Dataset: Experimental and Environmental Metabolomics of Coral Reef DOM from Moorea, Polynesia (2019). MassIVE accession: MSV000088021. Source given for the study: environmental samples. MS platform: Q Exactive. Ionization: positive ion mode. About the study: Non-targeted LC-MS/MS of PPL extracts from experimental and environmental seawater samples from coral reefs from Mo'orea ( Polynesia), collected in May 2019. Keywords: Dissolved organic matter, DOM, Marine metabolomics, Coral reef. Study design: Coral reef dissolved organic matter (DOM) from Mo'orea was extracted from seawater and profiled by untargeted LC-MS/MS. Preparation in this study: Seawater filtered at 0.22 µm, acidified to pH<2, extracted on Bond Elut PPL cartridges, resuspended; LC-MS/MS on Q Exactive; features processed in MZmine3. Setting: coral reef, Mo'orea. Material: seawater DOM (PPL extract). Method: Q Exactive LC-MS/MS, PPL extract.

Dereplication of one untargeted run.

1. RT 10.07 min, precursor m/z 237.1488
237.149=1000 = C14H21O3+ (precursor);161.133=461 = C12H17+;153.091=381 = C9H13O2+;201.164=323;121.101=307 = C9H13+;107.086=285 = C8H11+;109.101=284 = C8H13+;219.139=284 = C14H19O2+;95.086=270 = C7H11+;219.175=251
Identity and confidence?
Composition C14H21O3+; not identified further. (p = 1.00)

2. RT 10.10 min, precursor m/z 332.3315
332.331=1000 = C23H42N+ (precursor);119.086=631 = C9H11+;167.071=235;91.054=214 = C7H7+;139.076=126;136.112=119 = C9H14N+;185.081=92;212.238=86 = C14H30N+;187.112=73;315.197=60
Annotation?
Composition C23H42N+; not identified further. Class: Benzene and substituted derivatives. (p = 1.00)

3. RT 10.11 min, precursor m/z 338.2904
89.060=1000;321.264=433 = C17H37O5+;133.086=417;195.123=361 = C8H19O5+;171.138=256 = C10H19O2+;85.101=186 = C6H13+;177.112=102;151.097=57 = C6H15O4+;215.201=55;107.070=50 = C4H11O3+
Identity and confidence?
C17H40NO5+; most likely C17H36O5 as [M+NH4]+. No structure assigned. Class: Organooxygen compounds. (p = 1.00).
Ranked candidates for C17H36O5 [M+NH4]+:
2-[2-[2-(2-nonoxyethoxy)ethoxy]ethoxy]ethanol, CCCCCCCCCOCCOCCOCCOCCO 0.34
2-[2-[2-[2-(7-methyloctoxy)ethoxy]ethoxy]ethoxy]ethanol, CC(C)CCCCCCOCCOCCOCCOCCO 0.06
something else 0.60
